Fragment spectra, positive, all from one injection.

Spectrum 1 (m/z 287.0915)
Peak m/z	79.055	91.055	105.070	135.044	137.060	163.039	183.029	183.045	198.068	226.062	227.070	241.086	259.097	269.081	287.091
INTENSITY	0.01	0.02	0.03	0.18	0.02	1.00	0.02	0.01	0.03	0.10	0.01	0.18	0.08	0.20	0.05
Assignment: Likely formula C16H14O5 ([M+H]+, ion C16H15O5+). Collision energy 27.5.
Fragment ions: 135.044 C8H7O2+ | 163.039 C9H7O3+ | 226.062 C14H10O3+• | 241.086 C15H13O3+ (CH2O2 lost) | 259.097 C15H15O4+ (CO lost) | 269.081 C16H13O4+ (H2O lost) | 287.091 precursor

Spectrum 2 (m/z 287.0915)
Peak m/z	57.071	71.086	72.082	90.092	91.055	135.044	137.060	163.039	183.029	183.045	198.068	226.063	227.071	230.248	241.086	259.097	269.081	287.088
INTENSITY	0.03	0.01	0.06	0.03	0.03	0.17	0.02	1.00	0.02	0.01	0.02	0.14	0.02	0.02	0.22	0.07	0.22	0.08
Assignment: Likely formula C16H14O5 ([M+H]+, ion C16H15O5+). Collision energy 27.5.
Fragment ions: 135.044 C8H7O2+ | 163.039 C9H7O3+ | 226.063 C14H10O3+• | 241.086 C15H13O3+ (CH2O2 lost) | 259.097 C15H15O4+ (CO lost) | 269.081 C16H13O4+ (H2O lost) | 287.088 precursor

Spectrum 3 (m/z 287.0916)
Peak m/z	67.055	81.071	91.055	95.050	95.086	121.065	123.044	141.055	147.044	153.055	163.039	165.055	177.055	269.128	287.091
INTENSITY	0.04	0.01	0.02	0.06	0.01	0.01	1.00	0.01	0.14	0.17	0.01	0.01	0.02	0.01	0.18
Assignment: Likely formula C16H14O5 ([M+H]+, ion C16H15O5+). Collision energy 27.5.
Fragment ions: 67.055 C5H7+ | 95.050 C6H7O+ | 123.044 C7H7O2+ | 147.044 C9H7O2+ | 153.055 C8H9O3+ | 287.091 precursor
Structure candidates for C16H14O5 [M+H]+, most likely first: Melilitocarpan B, COc1ccc2c(c1O)OCC1c3ccc(O)cc3OC21, p=0.13 | Nissicarpin, COc1cc(O)c2c(c1)OC1c3ccc(O)cc3OCC21, p=0.04 | COc1cc(O)c2c(c1)OCC1c3ccc(O)cc3OC21, p=0.03 | other, p=0.80

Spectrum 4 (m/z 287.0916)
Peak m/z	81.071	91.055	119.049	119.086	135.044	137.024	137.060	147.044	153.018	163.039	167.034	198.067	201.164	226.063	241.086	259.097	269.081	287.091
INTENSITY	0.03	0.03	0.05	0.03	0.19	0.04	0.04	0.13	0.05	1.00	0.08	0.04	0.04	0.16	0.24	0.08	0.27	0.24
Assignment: Likely formula C16H14O5 ([M+H]+, ion C16H15O5+). Collision energy 27.5.
Fragment ions: 119.049 C8H7O+ | 135.044 C8H7O2+ | 137.024 C7H5O3+ | 147.044 C9H7O2+ | 153.018 C7H5O4+ | 163.039 C9H7O3+ | 167.034 C8H7O4+ | 226.063 C14H10O3+• | 241.086 C15H13O3+ (CH2O2 lost) | 259.097 C15H15O4+ (CO lost) | 269.081 C16H13O4+ (H2O lost) | 287.091 precursor

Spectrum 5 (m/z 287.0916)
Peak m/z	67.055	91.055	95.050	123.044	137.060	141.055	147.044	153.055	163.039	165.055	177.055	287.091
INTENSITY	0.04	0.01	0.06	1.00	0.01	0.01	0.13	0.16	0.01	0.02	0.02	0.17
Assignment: Likely formula C16H14O5 ([M+H]+, ion C16H15O5+). Likely class: Isoflavonoids. Collision energy 27.5.
Fragment ions: 67.055 C5H7+ | 95.050 C6H7O+ | 123.044 C7H7O2+ | 147.044 C9H7O2+ | 153.055 C8H9O3+ | 287.091 precursor
Structure candidates for C16H14O5 [M+H]+, most likely first: Melilitocarpan B, COc1ccc2c(c1O)OCC1c3ccc(O)cc3OC21, p=0.13 | Nissicarpin, COc1cc(O)c2c(c1)OC1c3ccc(O)cc3OCC21, p=0.04 | COc1cc(O)c2c(c1)OCC1c3ccc(O)cc3OC21, p=0.03 | other, p=0.80

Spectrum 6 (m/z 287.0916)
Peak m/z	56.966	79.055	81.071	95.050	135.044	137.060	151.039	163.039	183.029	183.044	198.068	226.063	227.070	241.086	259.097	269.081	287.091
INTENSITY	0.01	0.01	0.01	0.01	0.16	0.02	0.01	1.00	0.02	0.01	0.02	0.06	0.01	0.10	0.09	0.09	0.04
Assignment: Likely formula C16H14O5 ([M+H]+, ion C16H15O5+). Collision energy 27.5.
Fragment ions: 135.044 C8H7O2+ | 163.039 C9H7O3+ | 241.086 C15H13O3+ (CH2O2 lost) | 259.097 C15H15O4+ (CO lost) | 269.081 C16H13O4+ (H2O lost) | 287.091 precursor

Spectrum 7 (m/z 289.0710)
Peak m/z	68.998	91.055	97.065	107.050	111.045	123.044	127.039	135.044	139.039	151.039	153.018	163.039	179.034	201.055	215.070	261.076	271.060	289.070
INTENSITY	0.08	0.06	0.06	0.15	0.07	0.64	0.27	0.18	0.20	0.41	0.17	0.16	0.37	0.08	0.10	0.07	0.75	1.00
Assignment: Likely formula C15H12O6 ([M+H]+, ion C15H13O6+). Collision energy 27.5.
Fragment ions: 68.998 C3HO2+ | 91.055 C7H7+ | 107.050 C7H7O+ | 111.045 C6H7O2+ | 123.044 C7H7O2+ | 127.039 C6H7O3+ | 135.044 C8H7O2+ | 139.039 C7H7O3+ | 151.039 C8H7O3+ | 153.018 C7H5O4+ | 163.039 C9H7O3+ | 179.034 C9H7O4+ | 201.055 C12H9O3+ (C3H4O3 lost) | 215.070 C13H11O3+ (C2H2O3 lost) | 261.076 C14H13O5+ (CO lost) | 271.060 C15H11O5+ (H2O lost) | 289.070 precursor

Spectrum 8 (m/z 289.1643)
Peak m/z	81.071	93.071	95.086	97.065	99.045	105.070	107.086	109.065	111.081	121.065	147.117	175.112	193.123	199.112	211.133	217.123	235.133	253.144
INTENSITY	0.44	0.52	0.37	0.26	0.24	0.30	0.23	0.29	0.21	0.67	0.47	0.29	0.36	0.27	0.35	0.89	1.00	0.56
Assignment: Likely formula C14H24O6 ([M+H]+, ion C14H25O6+). Collision energy 27.5.
Fragment ions: 81.071 C6H9+ | 93.071 C7H9+ | 95.086 C7H11+ | 97.065 C6H9O+ | 99.045 C5H7O2+ | 105.070 C8H9+ | 107.086 C8H11+ | 109.065 C7H9O+ | 111.081 C7H11O+ | 121.065 C8H9O+ | 147.117 C11H15+ | 175.112 C12H15O+ | 193.123 C12H17O2+ (C2H8O4 lost) | 199.112 C14H15O+ (H10O5 lost) | 211.133 C12H19O3+ (C2H6O3 lost) | 217.123 C14H17O2+ (H8O4 lost) | 235.133 C14H19O3+ (3 H2O lost) | 253.144 C14H21O4+ (2 H2O lost)
Structure candidates for C14H24O6 [M+H]+, most likely first: 3,10-dihydroxy-4,9-dimethyldodec-6-enedioic acid, CC(CC=CCC(C)C(O)CC(=O)O)C(O)CC(=O)O, p=0.30 | other, p=0.70

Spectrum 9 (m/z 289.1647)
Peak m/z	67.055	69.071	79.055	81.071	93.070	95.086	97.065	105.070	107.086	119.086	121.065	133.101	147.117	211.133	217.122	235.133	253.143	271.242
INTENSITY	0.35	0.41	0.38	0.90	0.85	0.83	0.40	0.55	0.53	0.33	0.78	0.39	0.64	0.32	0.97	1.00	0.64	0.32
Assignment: Likely formula C14H24O6 ([M+H]+, ion C14H25O6+). Collision energy 27.5.
Fragment ions: 67.055 C5H7+ | 69.071 C5H9+ | 79.055 C6H7+ | 81.071 C6H9+ | 93.070 C7H9+ | 95.086 C7H11+ | 97.065 C6H9O+ | 105.070 C8H9+ | 107.086 C8H11+ | 119.086 C9H11+ | 121.065 C8H9O+ | 133.101 C10H13+ | 147.117 C11H15+ | 211.133 C12H19O3+ (C2H6O3 lost) | 217.122 C14H17O2+ (H8O4 lost) | 235.133 C14H19O3+ (3 H2O lost) | 253.143 C14H21O4+ (2 H2O lost)
Structure candidates for C14H24O6 [M+H]+, most likely first: 3,10-dihydroxy-4,9-dimethyldodec-6-enedioic acid, CC(CC=CCC(C)C(O)CC(=O)O)C(O)CC(=O)O, p=0.38 | other, p=0.62

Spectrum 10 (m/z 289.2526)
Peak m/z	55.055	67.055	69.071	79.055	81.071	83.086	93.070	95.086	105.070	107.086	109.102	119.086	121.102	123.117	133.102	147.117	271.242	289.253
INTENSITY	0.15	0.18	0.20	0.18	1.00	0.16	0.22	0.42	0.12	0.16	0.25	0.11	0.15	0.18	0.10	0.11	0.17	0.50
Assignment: Composition C20H33O+; not identified further. Collision energy 27.5.
Fragment ions: 55.055 C4H7+ | 67.055 C5H7+ | 69.071 C5H9+ | 79.055 C6H7+ | 81.071 C6H9+ | 83.086 C6H11+ | 93.070 C7H9+ | 95.086 C7H11+ | 105.070 C8H9+ | 107.086 C8H11+ | 109.102 C8H13+ | 119.086 C9H11+ | 121.102 C9H13+ | 123.117 C9H15+ | 133.102 C10H13+ | 147.117 C11H15+ | 271.242 C20H31+ (H2O lost) | 289.253 precursor

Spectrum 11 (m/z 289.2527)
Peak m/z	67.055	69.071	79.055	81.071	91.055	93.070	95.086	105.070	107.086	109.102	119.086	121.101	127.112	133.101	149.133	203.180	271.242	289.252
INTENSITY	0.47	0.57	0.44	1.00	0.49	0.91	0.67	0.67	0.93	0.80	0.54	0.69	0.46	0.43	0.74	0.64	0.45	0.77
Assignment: Composition C20H33O+; not identified further. Collision energy 27.5.
Fragment ions: 67.055 C5H7+ | 69.071 C5H9+ | 79.055 C6H7+ | 81.071 C6H9+ | 91.055 C7H7+ | 93.070 C7H9+ | 95.086 C7H11+ | 105.070 C8H9+ | 107.086 C8H11+ | 109.102 C8H13+ | 119.086 C9H11+ | 121.101 C9H13+ | 127.112 C8H15O+ | 133.101 C10H13+ | 149.133 C11H17+ | 203.180 C15H23+ (C5H10O lost) | 271.242 C20H31+ (H2O lost) | 289.252 precursor

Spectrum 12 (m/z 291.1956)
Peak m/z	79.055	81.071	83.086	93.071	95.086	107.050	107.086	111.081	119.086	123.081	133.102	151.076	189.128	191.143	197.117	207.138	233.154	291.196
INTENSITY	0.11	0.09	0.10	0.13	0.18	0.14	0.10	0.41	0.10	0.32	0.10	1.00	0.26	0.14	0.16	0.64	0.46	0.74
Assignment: Composition C18H27O3+; not identified further. Collision energy 27.5.
Fragment ions: 79.055 C6H7+ | 81.071 C6H9+ | 83.086 C6H11+ | 93.071 C7H9+ | 95.086 C7H11+ | 107.050 C7H7O+ | 107.086 C8H11+ | 111.081 C7H11O+ | 119.086 C9H11+ | 123.081 C8H11O+ | 133.102 C10H13+ | 151.076 C9H11O2+ | 189.128 C13H17O+ | 191.143 C13H19O+ | 197.117 C11H17O3+ (C7H10 lost) | 207.138 C13H19O2+ (C5H8O lost) | 233.154 C15H21O2+ (C3H6O lost) | 291.196 precursor

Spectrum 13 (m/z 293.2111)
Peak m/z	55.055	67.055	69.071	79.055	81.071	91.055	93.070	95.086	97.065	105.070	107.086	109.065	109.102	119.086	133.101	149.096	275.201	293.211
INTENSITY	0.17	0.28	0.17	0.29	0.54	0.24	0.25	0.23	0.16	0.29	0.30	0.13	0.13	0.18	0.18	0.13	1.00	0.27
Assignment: Composition C18H29O3+; not identified further. Likely class: Fatty Acyls. Collision energy 27.5.
Fragment ions: 55.055 C4H7+ | 67.055 C5H7+ | 69.071 C5H9+ | 79.055 C6H7+ | 81.071 C6H9+ | 91.055 C7H7+ | 93.070 C7H9+ | 95.086 C7H11+ | 97.065 C6H9O+ | 105.070 C8H9+ | 107.086 C8H11+ | 109.065 C7H9O+ | 109.102 C8H13+ | 119.086 C9H11+ | 133.101 C10H13+ | 149.096 C10H13O+ | 275.201 C18H27O2+ (H2O lost) | 293.211 precursor

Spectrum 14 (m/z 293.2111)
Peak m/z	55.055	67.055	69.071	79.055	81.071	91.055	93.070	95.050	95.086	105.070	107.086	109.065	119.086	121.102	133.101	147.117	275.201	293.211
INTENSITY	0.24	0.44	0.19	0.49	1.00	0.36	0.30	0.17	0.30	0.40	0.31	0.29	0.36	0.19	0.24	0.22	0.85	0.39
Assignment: Composition C18H29O3+; not identified further. Likely class: Fatty Acyls. Collision energy 27.5.
Fragment ions: 55.055 C4H7+ | 67.055 C5H7+ | 69.071 C5H9+ | 79.055 C6H7+ | 81.071 C6H9+ | 91.055 C7H7+ | 93.070 C7H9+ | 95.050 C6H7O+ | 95.086 C7H11+ | 105.070 C8H9+ | 107.086 C8H11+ | 109.065 C7H9O+ | 119.086 C9H11+ | 121.102 C9H13+ | 133.101 C10H13+ | 147.117 C11H15+ | 275.201 C18H27O2+ (H2O lost) | 293.211 precursor

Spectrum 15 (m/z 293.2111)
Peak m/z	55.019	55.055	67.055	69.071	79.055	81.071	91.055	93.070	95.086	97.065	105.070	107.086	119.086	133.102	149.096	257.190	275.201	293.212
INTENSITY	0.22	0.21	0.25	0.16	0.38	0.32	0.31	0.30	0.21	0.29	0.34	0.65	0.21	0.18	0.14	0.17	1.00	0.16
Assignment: Composition C18H29O3+; not identified further. Collision energy 27.5.
Fragment ions: 55.019 C3H3O+ | 55.055 C4H7+ | 67.055 C5H7+ | 69.071 C5H9+ | 79.055 C6H7+ | 81.071 C6H9+ | 91.055 C7H7+ | 93.070 C7H9+ | 95.086 C7H11+ | 97.065 C6H9O+ | 105.070 C8H9+ | 107.086 C8H11+ | 119.086 C9H11+ | 133.102 C10H13+ | 149.096 C10H13O+ | 257.190 C18H25O+ (2 H2O lost) | 275.201 C18H27O2+ (H2O lost) | 293.212 precursor

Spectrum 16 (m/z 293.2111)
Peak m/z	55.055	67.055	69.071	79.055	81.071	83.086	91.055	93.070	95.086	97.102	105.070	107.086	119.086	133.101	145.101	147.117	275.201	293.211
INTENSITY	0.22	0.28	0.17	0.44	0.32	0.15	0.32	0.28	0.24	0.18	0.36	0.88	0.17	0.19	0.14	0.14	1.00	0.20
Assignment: Composition C18H29O3+; not identified further. Collision energy 27.5.
Fragment ions: 55.055 C4H7+ | 67.055 C5H7+ | 69.071 C5H9+ | 79.055 C6H7+ | 81.071 C6H9+ | 83.086 C6H11+ | 91.055 C7H7+ | 93.070 C7H9+ | 95.086 C7H11+ | 97.102 C7H13+ | 105.070 C8H9+ | 107.086 C8H11+ | 119.086 C9H11+ | 133.101 C10H13+ | 145.101 C11H13+ | 147.117 C11H15+ | 275.201 C18H27O2+ (H2O lost) | 293.211 precursor

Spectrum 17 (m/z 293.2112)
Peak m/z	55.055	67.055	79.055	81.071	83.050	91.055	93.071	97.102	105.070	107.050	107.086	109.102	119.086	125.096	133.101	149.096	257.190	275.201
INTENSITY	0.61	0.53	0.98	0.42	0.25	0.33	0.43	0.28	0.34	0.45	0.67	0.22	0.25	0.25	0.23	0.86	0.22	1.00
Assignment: Composition C18H29O3+; not identified further. Collision energy 27.5.
Fragment ions: 55.055 C4H7+ | 67.055 C5H7+ | 79.055 C6H7+ | 81.071 C6H9+ | 83.050 C5H7O+ | 91.055 C7H7+ | 93.071 C7H9+ | 97.102 C7H13+ | 105.070 C8H9+ | 107.050 C7H7O+ | 107.086 C8H11+ | 109.102 C8H13+ | 119.086 C9H11+ | 125.096 C8H13O+ | 133.101 C10H13+ | 149.096 C10H13O+ | 257.190 C18H25O+ (2 H2O lost) | 275.201 C18H27O2+ (H2O lost)

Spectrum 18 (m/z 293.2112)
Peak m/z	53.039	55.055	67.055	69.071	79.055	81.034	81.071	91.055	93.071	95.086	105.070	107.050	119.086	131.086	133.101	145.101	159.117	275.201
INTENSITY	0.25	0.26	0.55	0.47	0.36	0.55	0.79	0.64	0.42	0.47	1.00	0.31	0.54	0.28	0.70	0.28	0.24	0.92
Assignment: Composition C18H29O3+; not identified further. Likely class: Fatty Acyls. Collision energy 27.5.
Fragment ions: 53.039 C4H5+ | 55.055 C4H7+ | 67.055 C5H7+ | 69.071 C5H9+ | 79.055 C6H7+ | 81.034 C5H5O+ | 81.071 C6H9+ | 91.055 C7H7+ | 93.071 C7H9+ | 95.086 C7H11+ | 105.070 C8H9+ | 107.050 C7H7O+ | 119.086 C9H11+ | 131.086 C10H11+ | 133.101 C10H13+ | 145.101 C11H13+ | 159.117 C12H15+ | 275.201 C18H27O2+ (H2O lost)

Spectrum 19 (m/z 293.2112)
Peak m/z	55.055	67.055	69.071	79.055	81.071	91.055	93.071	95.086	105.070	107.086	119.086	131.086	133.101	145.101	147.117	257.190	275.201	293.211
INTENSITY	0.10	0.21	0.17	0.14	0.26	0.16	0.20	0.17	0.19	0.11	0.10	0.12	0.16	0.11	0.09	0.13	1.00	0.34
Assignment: Likely formula C18H28O3 ([M+H]+, ion C18H29O3+). Likely class: Fatty Acyls. Collision energy 27.5.
Fragment ions: 55.055 C4H7+ | 67.055 C5H7+ | 69.071 C5H9+ | 79.055 C6H7+ | 81.071 C6H9+ | 91.055 C7H7+ | 93.071 C7H9+ | 95.086 C7H11+ | 105.070 C8H9+ | 107.086 C8H11+ | 119.086 C9H11+ | 131.086 C10H11+ | 133.101 C10H13+ | 145.101 C11H13+ | 147.117 C11H15+ | 257.190 C18H25O+ (2 H2O lost) | 275.201 C18H27O2+ (H2O lost) | 293.211 precursor

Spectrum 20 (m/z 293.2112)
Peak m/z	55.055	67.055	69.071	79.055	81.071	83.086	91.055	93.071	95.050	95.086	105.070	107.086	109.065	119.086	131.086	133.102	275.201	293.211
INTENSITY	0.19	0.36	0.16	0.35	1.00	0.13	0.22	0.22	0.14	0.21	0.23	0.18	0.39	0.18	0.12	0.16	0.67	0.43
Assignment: Composition C18H29O3+; not identified further. Collision energy 27.5.
Fragment ions: 55.055 C4H7+ | 67.055 C5H7+ | 69.071 C5H9+ | 79.055 C6H7+ | 81.071 C6H9+ | 83.086 C6H11+ | 91.055 C7H7+ | 93.071 C7H9+ | 95.050 C6H7O+ | 95.086 C7H11+ | 105.070 C8H9+ | 107.086 C8H11+ | 109.065 C7H9O+ | 119.086 C9H11+ | 131.086 C10H11+ | 133.102 C10H13+ | 275.201 C18H27O2+ (H2O lost) | 293.211 precursor

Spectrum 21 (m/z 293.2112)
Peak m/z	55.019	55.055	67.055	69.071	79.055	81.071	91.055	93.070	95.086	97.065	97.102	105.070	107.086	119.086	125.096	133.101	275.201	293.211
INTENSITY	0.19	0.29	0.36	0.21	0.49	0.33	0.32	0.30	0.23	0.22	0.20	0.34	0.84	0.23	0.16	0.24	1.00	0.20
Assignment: Composition C18H29O3+; not identified further. Collision energy 27.5.
Fragment ions: 55.019 C3H3O+ | 55.055 C4H7+ | 67.055 C5H7+ | 69.071 C5H9+ | 79.055 C6H7+ | 81.071 C6H9+ | 91.055 C7H7+ | 93.070 C7H9+ | 95.086 C7H11+ | 97.065 C6H9O+ | 97.102 C7H13+ | 105.070 C8H9+ | 107.086 C8H11+ | 119.086 C9H11+ | 125.096 C8H13O+ | 133.101 C10H13+ | 275.201 C18H27O2+ (H2O lost) | 293.211 precursor

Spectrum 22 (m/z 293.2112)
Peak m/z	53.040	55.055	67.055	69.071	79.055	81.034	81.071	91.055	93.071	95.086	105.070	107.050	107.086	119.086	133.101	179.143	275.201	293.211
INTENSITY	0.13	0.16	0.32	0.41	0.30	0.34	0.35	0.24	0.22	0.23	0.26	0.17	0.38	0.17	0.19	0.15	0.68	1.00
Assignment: Likely formula C18H28O3 ([M+H]+, ion C18H29O3+). Collision energy 27.5.
Fragment ions: 53.040 C4H5+ | 55.055 C4H7+ | 67.055 C5H7+ | 69.071 C5H9+ | 79.055 C6H7+ | 81.034 C5H5O+ | 81.071 C6H9+ | 91.055 C7H7+ | 93.071 C7H9+ | 95.086 C7H11+ | 105.070 C8H9+ | 107.050 C7H7O+ | 107.086 C8H11+ | 119.086 C9H11+ | 133.101 C10H13+ | 179.143 C12H19O+ | 275.201 C18H27O2+ (H2O lost) | 293.211 precursor

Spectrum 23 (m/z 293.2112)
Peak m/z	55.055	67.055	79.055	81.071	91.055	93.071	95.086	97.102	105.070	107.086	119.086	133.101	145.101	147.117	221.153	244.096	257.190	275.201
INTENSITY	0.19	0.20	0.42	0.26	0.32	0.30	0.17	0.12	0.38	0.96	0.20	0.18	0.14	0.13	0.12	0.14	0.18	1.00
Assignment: Composition C18H29O3+; not identified further. Likely class: Fatty Acyls. Collision energy 27.5.
Fragment ions: 55.055 C4H7+ | 67.055 C5H7+ | 79.055 C6H7+ | 81.071 C6H9+ | 91.055 C7H7+ | 93.071 C7H9+ | 95.086 C7H11+ | 97.102 C7H13+ | 105.070 C8H9+ | 107.086 C8H11+ | 119.086 C9H11+ | 133.101 C10H13+ | 145.101 C11H13+ | 147.117 C11H15+ | 221.153 C14H21O2+ (C4H8O lost) | 257.190 C18H25O+ (2 H2O lost) | 275.201 C18H27O2+ (H2O lost)

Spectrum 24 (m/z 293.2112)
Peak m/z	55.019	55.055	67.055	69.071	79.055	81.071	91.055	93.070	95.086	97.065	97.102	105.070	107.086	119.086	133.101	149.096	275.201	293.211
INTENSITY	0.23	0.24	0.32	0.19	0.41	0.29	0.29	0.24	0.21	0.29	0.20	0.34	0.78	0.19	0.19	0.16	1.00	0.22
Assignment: Composition C18H29O3+; not identified further. Collision energy 27.5.
Fragment ions: 55.019 C3H3O+ | 55.055 C4H7+ | 67.055 C5H7+ | 69.071 C5H9+ | 79.055 C6H7+ | 81.071 C6H9+ | 91.055 C7H7+ | 93.070 C7H9+ | 95.086 C7H11+ | 97.065 C6H9O+ | 97.102 C7H13+ | 105.070 C8H9+ | 107.086 C8H11+ | 119.086 C9H11+ | 133.101 C10H13+ | 149.096 C10H13O+ | 275.201 C18H27O2+ (H2O lost) | 293.211 precursor

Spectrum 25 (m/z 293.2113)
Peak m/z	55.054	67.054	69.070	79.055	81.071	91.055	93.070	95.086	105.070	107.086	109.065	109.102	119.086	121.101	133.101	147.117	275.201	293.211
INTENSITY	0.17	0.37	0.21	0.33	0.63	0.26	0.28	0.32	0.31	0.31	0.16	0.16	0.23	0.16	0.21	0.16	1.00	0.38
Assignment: Composition C18H29O3+; not identified further. Collision energy 27.5.
Fragment ions: 55.054 C4H7+ | 67.054 C5H7+ | 69.070 C5H9+ | 79.055 C6H7+ | 81.071 C6H9+ | 91.055 C7H7+ | 93.070 C7H9+ | 95.086 C7H11+ | 105.070 C8H9+ | 107.086 C8H11+ | 109.065 C7H9O+ | 109.102 C8H13+ | 119.086 C9H11+ | 121.101 C9H13+ | 133.101 C10H13+ | 147.117 C11H15+ | 275.201 C18H27O2+ (H2O lost) | 293.211 precursor

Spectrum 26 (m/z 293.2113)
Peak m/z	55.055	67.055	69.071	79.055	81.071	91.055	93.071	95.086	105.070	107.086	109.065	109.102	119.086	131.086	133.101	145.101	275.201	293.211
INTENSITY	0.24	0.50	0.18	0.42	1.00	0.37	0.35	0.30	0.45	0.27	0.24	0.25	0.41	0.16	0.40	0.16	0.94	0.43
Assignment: Composition C18H29O3+; not identified further. Collision energy 27.5.
Fragment ions: 55.055 C4H7+ | 67.055 C5H7+ | 69.071 C5H9+ | 79.055 C6H7+ | 81.071 C6H9+ | 91.055 C7H7+ | 93.071 C7H9+ | 95.086 C7H11+ | 105.070 C8H9+ | 107.086 C8H11+ | 109.065 C7H9O+ | 109.102 C8H13+ | 119.086 C9H11+ | 131.086 C10H11+ | 133.101 C10H13+ | 145.101 C11H13+ | 275.201 C18H27O2+ (H2O lost) | 293.211 precursor

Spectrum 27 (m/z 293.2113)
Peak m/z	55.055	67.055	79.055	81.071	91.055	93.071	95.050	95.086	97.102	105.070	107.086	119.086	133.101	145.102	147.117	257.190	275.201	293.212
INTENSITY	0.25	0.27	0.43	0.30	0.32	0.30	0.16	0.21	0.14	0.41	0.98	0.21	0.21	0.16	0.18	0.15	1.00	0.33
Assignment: Composition C18H29O3+; not identified further. Likely class: Fatty Acyls. Collision energy 27.5.
Fragment ions: 55.055 C4H7+ | 67.055 C5H7+ | 79.055 C6H7+ | 81.071 C6H9+ | 91.055 C7H7+ | 93.071 C7H9+ | 95.050 C6H7O+ | 95.086 C7H11+ | 97.102 C7H13+ | 105.070 C8H9+ | 107.086 C8H11+ | 119.086 C9H11+ | 133.101 C10H13+ | 145.102 C11H13+ | 147.117 C11H15+ | 257.190 C18H25O+ (2 H2O lost) | 275.201 C18H27O2+ (H2O lost) | 293.212 precursor

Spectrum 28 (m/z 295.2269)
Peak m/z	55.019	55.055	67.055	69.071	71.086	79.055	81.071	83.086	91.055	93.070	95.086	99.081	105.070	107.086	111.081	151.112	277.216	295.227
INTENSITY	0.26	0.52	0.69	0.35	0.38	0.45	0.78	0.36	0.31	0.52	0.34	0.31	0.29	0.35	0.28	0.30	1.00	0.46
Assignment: Composition C18H31O3+; not identified further. Collision energy 27.5.
Fragment ions: 55.019 C3H3O+ | 55.055 C4H7+ | 67.055 C5H7+ | 69.071 C5H9+ | 71.086 C5H11+ | 79.055 C6H7+ | 81.071 C6H9+ | 83.086 C6H11+ | 91.055 C7H7+ | 93.070 C7H9+ | 95.086 C7H11+ | 99.081 C6H11O+ | 105.070 C8H9+ | 107.086 C8H11+ | 111.081 C7H11O+ | 151.112 C10H15O+ | 277.216 C18H29O2+ (H2O lost) | 295.227 precursor

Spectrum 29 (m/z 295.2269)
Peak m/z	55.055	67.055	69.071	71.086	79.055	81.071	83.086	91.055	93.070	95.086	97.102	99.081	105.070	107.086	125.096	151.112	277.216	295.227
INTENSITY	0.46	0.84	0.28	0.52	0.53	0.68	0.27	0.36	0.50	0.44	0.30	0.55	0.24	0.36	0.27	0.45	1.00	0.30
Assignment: Composition C18H31O3+; not identified further. Collision energy 27.5.
Fragment ions: 55.055 C4H7+ | 67.055 C5H7+ | 69.071 C5H9+ | 71.086 C5H11+ | 79.055 C6H7+ | 81.071 C6H9+ | 83.086 C6H11+ | 91.055 C7H7+ | 93.070 C7H9+ | 95.086 C7H11+ | 97.102 C7H13+ | 99.081 C6H11O+ | 105.070 C8H9+ | 107.086 C8H11+ | 125.096 C8H13O+ | 151.112 C10H15O+ | 277.216 C18H29O2+ (H2O lost) | 295.227 precursor

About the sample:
Species named by the depositors: Erythrina variegata
Acquired on: Q Exactive
Title: Reference metabolome of Erythrina variegata, several tissues, redundant spectra removed
